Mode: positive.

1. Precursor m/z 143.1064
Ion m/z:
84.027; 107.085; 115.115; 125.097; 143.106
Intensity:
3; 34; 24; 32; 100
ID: Likely formula C8H14O2 ([M+H]+, ion C8H15O2+). (p = 0.94). Retention 1.3 min.
Possible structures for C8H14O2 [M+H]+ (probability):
0.43 gamma-Octanolactone, CCCCC1CCC(=O)O1
0.04 6-methyl-7,9-dioxabicyclo[4.2.1]nonane, CC12CCCCC(CO1)O2
0.04 2-ethyl-4-methyloxolane-2-carbaldehyde, CCC1(C=O)CC(C)CO1
0.49 other
Fragment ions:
107.085 = C8H11+
125.097 = C8H13O+
143.106 = precursor

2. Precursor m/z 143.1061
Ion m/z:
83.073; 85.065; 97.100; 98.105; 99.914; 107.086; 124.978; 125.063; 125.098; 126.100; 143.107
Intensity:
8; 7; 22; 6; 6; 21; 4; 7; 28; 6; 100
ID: Likely formula C8H14O2 ([M+H]+, ion C8H15O2+). (p = 0.92). Retention 1.3 min.
Possible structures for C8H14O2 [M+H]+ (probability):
0.21 CCCC1CCCC(=O)O1
0.04 2-hydroxy-2,5,5-trimethylcyclopentan-1-one, CC1(C)CCC(C)(O)C1=O
0.03 gamma-Octanolactone, CCCCC1CCC(=O)O1
0.03 3,6-Octanedione, CCC(=O)CCC(=O)CC
0.69 other
Fragment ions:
85.065 = C5H9O+
97.100 = C7H13+
107.086 = C8H11+
125.098 = C8H13O+
143.107 = precursor

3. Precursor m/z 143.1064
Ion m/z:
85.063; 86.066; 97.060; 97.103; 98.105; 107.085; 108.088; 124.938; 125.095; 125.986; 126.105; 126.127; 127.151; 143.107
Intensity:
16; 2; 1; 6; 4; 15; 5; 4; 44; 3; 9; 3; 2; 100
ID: Likely formula C8H14O2 ([M+H]+, ion C8H15O2+). Class: Lactones. (p = 0.93). Retention 1.4 min.
Possible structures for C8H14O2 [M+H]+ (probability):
0.23 CCCC1CCCC(=O)O1
0.12 gamma-Octanolactone, CCCCC1CCC(=O)O1
0.65 other
Fragment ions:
85.063 = C5H9O+
97.103 = C7H13+
107.085 = C8H11+
125.095 = C8H13O+
143.107 = precursor

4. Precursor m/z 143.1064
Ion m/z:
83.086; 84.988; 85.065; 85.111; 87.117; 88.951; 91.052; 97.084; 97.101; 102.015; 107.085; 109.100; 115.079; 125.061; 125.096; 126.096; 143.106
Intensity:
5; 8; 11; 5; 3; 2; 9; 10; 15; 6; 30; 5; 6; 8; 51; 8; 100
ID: Likely formula C8H14O2 ([M+H]+, ion C8H15O2+). (p = 0.94). Retention 1.5 min.
Possible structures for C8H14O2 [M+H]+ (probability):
0.09 gamma-Octanolactone, CCCCC1CCC(=O)O1
0.04 3,6-Octanedione, CCC(=O)CCC(=O)CC
0.04 6-methylheptane-2,5-dione, CC(=O)CCC(=O)C(C)C
0.03 3-methylheptane-2,6-dione, CC(=O)CCC(C)C(C)=O
0.03 2,5-Octanedione, CCCC(=O)CCC(C)=O
0.77 other
Fragment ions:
83.086 = C6H11+
85.065 = C5H9O+
87.117 = C6H15+
91.052 = C7H7+
97.101 = C7H13+
107.085 = C8H11+
125.096 = C8H13O+
143.106 = precursor

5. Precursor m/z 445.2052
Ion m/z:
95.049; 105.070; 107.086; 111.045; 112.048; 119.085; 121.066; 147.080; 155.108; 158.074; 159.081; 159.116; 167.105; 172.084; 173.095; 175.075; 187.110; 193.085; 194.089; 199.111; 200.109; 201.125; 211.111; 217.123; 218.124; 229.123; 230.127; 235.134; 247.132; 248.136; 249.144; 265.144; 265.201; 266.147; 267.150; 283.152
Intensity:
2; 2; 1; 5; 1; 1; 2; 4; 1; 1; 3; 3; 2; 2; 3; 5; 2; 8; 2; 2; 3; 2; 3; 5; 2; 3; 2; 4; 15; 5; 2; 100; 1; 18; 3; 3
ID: C21H32O10, [M+H]+: C(=CC(C)=CC(=O)O)C1(O)C2(C)COC1(C)CC(OC1OC(CO)C(O)C(O)C1O)C2 or an isomer (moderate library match). Compound class: Lipids and lipid-like molecules > Prenol lipids. Retention 2.5 min.
Fragment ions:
95.049 = C6H7O+
105.070 = C8H9+
107.086 = C8H11+
111.045 = C6H7O2+
119.085 = C9H11+
121.066 = C8H9O+
147.080 = C10H11O+
159.081 = C11H11O+
159.116 = C12H15+
173.095 = C12H13O+
175.075 = C11H11O2+
187.110 = C13H15O+
193.085 = C11H13O3+
199.111 = C14H15O+
211.111 = C15H15O+
217.123 = C14H17O2+
229.123 = C15H17O2+
247.132 = C15H19O3+
265.144 = C15H21O4+

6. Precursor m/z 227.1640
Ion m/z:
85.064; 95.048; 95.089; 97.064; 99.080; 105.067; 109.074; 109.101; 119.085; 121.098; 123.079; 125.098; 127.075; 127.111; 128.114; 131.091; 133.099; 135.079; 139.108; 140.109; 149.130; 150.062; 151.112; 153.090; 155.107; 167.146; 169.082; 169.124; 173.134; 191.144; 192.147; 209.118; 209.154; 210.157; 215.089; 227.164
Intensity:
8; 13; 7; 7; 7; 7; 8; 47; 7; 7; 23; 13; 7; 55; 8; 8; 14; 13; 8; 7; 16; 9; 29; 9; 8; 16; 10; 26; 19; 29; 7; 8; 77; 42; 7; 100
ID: The ion is C13H23O3+. (p = 1.00). Retention 2.9 min.
Fragment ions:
85.064 = C5H9O+
95.048 = C6H7O+
97.064 = C6H9O+
99.080 = C6H11O+
109.101 = C8H13+
119.085 = C9H11+
123.079 = C8H11O+
125.098 = C8H13O+
127.075 = C7H11O2+
127.111 = C8H15O+
151.112 = C10H15O+
153.090 = C9H13O2+
155.107 = C9H15O2+
169.124 = C10H17O2+
173.134 = C13H17+
191.144 = C13H19O+
209.154 = C13H21O2+
227.164 = precursor

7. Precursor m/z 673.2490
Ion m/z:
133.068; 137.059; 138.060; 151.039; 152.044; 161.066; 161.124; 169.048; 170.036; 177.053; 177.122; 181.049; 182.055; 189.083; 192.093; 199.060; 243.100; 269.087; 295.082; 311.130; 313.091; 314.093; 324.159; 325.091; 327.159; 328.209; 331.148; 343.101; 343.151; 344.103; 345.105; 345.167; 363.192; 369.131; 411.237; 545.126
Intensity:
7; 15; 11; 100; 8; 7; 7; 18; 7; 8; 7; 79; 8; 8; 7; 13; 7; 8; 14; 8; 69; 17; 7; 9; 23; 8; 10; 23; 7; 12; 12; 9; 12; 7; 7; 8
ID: Likely formula C34H40O14 ([M+H]+, ion C34H41O14+). Class: Tannins. (p = 0.94). Retention 3.5 min.
Possible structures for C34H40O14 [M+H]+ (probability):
0.10 COc1cc(C(=O)OCC2OC(OCC3c4cc(CCCO)cc(OC)c4OC3c3ccc(O)c(OC)c3)C(O)C(O)C2O)ccc1O (in silico)
0.06 COc1cc(OC2OC(COC(=O)c3ccc(O)c(OC)c3)C(O)C(O)C2O)cc(C2Oc3c(OC)cc(CCCO)cc3C2CO)c1
0.03 Saccharumoside A, COc1cc(C(=O)OCC2OC(Oc3ccc(C4Oc5c(OC)cc(CCCO)cc5C4CO)cc3OC)C(O)C(O)C2O)ccc1O
0.81 other
Fragment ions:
137.059 = C8H9O2+
151.039 = C8H7O3+
177.053 = C10H9O3+
181.049 = C9H9O4+
199.060 = C9H11O5+
243.100 = C15H15O3+
269.087 = C9H17O9+
295.082 = C14H15O7+
313.091 = C14H17O8+
325.091 = C15H17O8+
327.159 = C20H23O4+
331.148 = C26H19+
345.105 = C11H21O12+
363.192 = C24H27O3+
411.237 = C22H35O7+
545.126 = C26H25O13+

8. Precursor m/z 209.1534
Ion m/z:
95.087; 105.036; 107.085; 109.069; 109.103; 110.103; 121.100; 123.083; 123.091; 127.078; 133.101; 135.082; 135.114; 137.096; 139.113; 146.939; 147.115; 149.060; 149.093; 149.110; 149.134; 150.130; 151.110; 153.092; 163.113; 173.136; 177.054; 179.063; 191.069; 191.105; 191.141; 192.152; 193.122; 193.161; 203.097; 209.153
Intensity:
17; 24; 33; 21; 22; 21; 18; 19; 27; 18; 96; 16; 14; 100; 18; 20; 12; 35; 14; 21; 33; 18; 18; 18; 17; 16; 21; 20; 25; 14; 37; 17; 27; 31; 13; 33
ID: The ion is C13H21O2+. (p = 0.99). Retention 3.6 min.
Possible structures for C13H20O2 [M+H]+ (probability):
0.24 CC(=O)C=CC12OC1(C)CCCC2(C)C
0.11 CC1=CC(=O)CC(C)(C)C1C=CC(C)O
0.65 other
Fragment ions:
95.087 = C7H11+
107.085 = C8H11+
109.103 = C8H13+
121.100 = C9H13+
133.101 = C10H13+
135.082 = C9H11O+
137.096 = C9H13O+
139.113 = C9H15O+
147.115 = C11H15+
149.134 = C11H17+
151.110 = C10H15O+
153.092 = C9H13O2+
163.113 = C11H15O+
193.122 = C12H17O2+
209.153 = precursor

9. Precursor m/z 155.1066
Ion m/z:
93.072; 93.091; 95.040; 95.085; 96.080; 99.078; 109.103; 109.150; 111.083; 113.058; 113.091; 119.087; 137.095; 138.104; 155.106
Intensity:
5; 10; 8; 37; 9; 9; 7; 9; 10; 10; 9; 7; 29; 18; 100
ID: Likely formula C9H14O2 ([M+H]+, ion C9H15O2+). (p = 0.90). Retention 3.6 min.
Possible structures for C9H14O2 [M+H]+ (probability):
0.25 Octahydrocoumarin, trans-(-)-, O=C1CCC2CCCCC2O1
0.08 9-methyl-1-oxaspiro[4.4]nonan-2-one, CC1CCCC12CCC(=O)O2
0.05 Godecke, O=C1CC2(CCCCC2)CO1
0.62 other
Fragment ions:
95.085 = C7H11+
119.087 = C9H11+
137.095 = C9H13O+
155.106 = precursor

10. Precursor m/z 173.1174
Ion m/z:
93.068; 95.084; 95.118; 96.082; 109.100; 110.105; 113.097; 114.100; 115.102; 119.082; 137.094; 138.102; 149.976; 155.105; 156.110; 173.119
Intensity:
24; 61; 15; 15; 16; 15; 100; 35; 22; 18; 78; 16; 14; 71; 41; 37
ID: Likely formula C9H16O3 ([M+H]+, ion C9H17O3+). (p = 0.91). Retention 3.6 min.
Fragment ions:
93.068 = C7H9+
95.084 = C7H11+
109.100 = C8H13+
113.097 = C7H13O+
137.094 = C9H13O+
155.105 = C9H15O2+
173.119 = precursor

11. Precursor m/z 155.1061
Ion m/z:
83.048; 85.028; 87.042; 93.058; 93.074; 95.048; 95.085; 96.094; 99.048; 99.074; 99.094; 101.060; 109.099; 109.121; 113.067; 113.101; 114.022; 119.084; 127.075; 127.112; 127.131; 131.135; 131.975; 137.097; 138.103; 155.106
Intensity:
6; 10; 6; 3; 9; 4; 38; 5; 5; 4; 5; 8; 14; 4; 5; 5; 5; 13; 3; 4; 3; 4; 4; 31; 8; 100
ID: Likely formula C9H14O2 ([M+H]+, ion C9H15O2+). Class: Lactones. (p = 0.93). Retention 3.7 min.
Possible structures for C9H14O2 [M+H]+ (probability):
0.33 Octahydrocoumarin, trans-(-)-, O=C1CCC2CCCCC2O1
0.18 5-pent-1-enyloxolan-2-one, CCCC=CC1CCC(=O)O1
0.05 5-(3-methylbut-1-enyl)oxolan-2-one, CC(C)C=CC1CCC(=O)O1
0.03 5-(2,2-dimethylcyclopropyl)oxolan-2-one, CC1(C)CC1C1CCC(=O)O1
0.41 other
Fragment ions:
83.048 = C5H7O+
85.028 = C4H5O2+
87.042 = C4H7O2+
95.048 = C6H7O+
95.085 = C7H11+
101.060 = C5H9O2+
119.084 = C9H11+
127.075 = C7H11O2+
127.112 = C8H15O+
137.097 = C9H13O+
155.106 = precursor

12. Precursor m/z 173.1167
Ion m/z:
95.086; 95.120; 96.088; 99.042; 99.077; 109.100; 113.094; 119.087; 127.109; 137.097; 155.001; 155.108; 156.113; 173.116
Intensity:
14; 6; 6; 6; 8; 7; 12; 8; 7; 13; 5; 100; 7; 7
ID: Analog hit: delta-Decalactone | CCCCCC1CCCC(=O)O1 | [M+H]+ | delta +1.9793 | +O -CH2. Ion C9H17O3+, neutral C9H16O3. The scaffold is a hypothesis. Retention 3.8 min.
Fragment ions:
95.086 = C7H11+
99.042 = C5H7O2+
109.100 = C8H13+
113.094 = C7H13O+
137.097 = C9H13O+
155.108 = C9H15O2+
173.116 = precursor

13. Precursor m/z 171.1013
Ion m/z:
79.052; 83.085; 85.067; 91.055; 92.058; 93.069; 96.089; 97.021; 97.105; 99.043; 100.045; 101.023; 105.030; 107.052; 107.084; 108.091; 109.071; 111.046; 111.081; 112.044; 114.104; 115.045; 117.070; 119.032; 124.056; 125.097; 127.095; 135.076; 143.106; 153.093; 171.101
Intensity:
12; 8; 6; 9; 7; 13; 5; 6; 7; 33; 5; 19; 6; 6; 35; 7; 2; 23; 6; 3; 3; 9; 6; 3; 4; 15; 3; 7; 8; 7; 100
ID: The ion is C9H15O3+. (p = 1.00). Retention 4.0 min.
Fragment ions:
83.085 = C6H11+
91.055 = C7H7+
93.069 = C7H9+
99.043 = C5H7O2+
101.023 = C4H5O3+
107.084 = C8H11+
111.046 = C6H7O2+
111.081 = C7H11O+
117.070 = C9H9+
125.097 = C8H13O+
143.106 = C8H15O2+
153.093 = C9H13O2+
171.101 = precursor

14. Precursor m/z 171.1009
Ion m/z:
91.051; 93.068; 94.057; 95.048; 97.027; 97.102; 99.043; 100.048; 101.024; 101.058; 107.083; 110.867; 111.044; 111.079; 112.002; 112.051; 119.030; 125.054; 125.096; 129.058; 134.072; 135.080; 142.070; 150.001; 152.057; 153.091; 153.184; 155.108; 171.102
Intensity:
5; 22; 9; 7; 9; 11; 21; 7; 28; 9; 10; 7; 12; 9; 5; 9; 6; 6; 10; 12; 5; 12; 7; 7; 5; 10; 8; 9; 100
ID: The ion is C9H15O3+. (p = 0.95). Retention 4.1 min.
Fragment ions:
93.068 = C7H9+
95.048 = C6H7O+
97.027 = C5H5O2+
97.102 = C7H13+
99.043 = C5H7O2+
101.024 = C4H5O3+
101.058 = C5H9O2+
111.044 = C6H7O2+
111.079 = C7H11O+
125.096 = C8H13O+
135.080 = C9H11O+
153.091 = C9H13O2+
171.102 = precursor

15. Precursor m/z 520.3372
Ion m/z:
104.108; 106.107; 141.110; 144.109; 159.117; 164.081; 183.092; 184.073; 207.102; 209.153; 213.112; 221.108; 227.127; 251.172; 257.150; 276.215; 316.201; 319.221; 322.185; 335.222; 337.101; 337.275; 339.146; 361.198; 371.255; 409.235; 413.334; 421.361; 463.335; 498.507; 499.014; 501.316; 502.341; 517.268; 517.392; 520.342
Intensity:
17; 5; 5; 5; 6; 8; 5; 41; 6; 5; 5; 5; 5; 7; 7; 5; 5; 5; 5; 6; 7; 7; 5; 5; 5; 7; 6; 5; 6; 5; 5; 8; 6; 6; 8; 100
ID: LPC 18:2, C26H50NO7P, [M+H]+; lysophosphatidylcholine by its class-specific fragments. Retention 5.7 min.
Fragment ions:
104.108 = C5H14NO+
159.117 = C12H15+
184.073 = C5H15NO4P+
207.102 = C12H15O3+
209.153 = C13H21O2+
213.112 = C11H17O4+
227.127 = C12H19O4+
257.150 = C10H26O5P+
276.215 = C14H30NO4+
316.201 = C16H31NO3P+
337.275 = C21H37O3+
409.235 = C19H38O7P+
520.342 = precursor

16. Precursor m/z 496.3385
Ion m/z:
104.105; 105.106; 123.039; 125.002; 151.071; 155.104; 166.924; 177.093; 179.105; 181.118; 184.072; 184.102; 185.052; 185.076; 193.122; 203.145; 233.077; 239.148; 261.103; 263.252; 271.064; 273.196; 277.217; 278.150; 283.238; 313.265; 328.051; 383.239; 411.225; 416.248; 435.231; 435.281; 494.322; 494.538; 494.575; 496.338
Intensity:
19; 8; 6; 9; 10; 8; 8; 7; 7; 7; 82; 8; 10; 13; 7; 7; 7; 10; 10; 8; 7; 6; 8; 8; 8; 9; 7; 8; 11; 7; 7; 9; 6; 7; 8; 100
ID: The ion is C24H51NO7P+. (p = 0.92). Retention 5.9 min.
Fragment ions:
179.105 = C11H15O2+
184.072 = C5H15NO4P+
193.122 = C12H17O2+
203.145 = C14H19O+
233.077 = C6H18O7P+
278.150 = C12H25NO4P+
383.239 = C21H36O4P+
496.338 = precursor

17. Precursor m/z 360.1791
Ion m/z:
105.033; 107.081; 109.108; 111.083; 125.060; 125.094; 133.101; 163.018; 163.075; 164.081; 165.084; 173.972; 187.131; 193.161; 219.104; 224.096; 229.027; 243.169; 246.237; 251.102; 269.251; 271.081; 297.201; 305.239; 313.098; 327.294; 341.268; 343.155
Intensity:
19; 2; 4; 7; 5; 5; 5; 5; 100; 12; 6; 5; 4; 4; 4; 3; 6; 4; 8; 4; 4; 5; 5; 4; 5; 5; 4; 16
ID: The ion is C20H26NO5+. (p = 0.91). Retention 6.0 min.
Fragment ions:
105.033 = C7H5O+
125.060 = C7H9O2+
133.101 = C10H13+
163.075 = C10H11O2+
193.161 = C13H21O+
343.155 = C20H23O5+

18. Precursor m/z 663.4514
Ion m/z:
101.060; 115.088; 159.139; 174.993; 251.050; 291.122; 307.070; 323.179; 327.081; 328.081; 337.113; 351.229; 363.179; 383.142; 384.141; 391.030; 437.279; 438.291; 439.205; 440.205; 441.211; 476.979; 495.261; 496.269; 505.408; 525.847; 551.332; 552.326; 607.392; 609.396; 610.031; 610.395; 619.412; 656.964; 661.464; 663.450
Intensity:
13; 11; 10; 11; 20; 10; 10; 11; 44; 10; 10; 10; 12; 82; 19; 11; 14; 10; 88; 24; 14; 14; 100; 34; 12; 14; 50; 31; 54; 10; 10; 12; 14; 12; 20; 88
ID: The ion is C42H64O4P+. Class: Organic phosphoric acids and derivatives. (p = 0.99). Retention 8.8 min.
Fragment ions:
363.179 = C27H23O+
383.142 = C22H24O4P+
437.279 = C25H42O4P+
439.205 = C26H32O4P+
495.261 = C30H40O4P+
551.332 = C34H48O4P+
607.392 = C38H56O4P+
663.450 = precursor

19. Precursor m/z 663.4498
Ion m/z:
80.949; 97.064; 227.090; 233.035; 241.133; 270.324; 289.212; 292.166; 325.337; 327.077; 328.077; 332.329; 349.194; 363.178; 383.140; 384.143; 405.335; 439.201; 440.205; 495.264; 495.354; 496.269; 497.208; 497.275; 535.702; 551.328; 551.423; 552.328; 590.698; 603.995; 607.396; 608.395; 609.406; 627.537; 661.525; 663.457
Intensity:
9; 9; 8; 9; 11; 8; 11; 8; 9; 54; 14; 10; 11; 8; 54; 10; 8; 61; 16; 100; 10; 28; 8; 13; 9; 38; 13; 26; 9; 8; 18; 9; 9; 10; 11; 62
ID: The ion is C42H64O4P+. Class: Organic phosphoric acids and derivatives. (p = 0.95). Retention 8.8 min.
Fragment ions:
97.064 = C6H9O+
233.035 = C12H10O3P+
363.178 = C27H23O+
383.140 = C22H24O4P+
439.201 = C26H32O4P+
495.264 = C30H40O4P+
551.328 = C34H48O4P+
607.396 = C38H56O4P+
609.406 = C38H58O4P+
663.457 = precursor

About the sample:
MS platform: maXis
Study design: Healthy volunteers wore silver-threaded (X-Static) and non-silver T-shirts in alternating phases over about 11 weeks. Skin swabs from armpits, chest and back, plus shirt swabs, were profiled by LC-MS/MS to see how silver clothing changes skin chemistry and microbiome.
Sample metadata: method: reverse phase C18, positive ESI, Maxis Impact II; run type: blank
Data set: Lululemon clothes study
Tags: clothes, beauty
Accession: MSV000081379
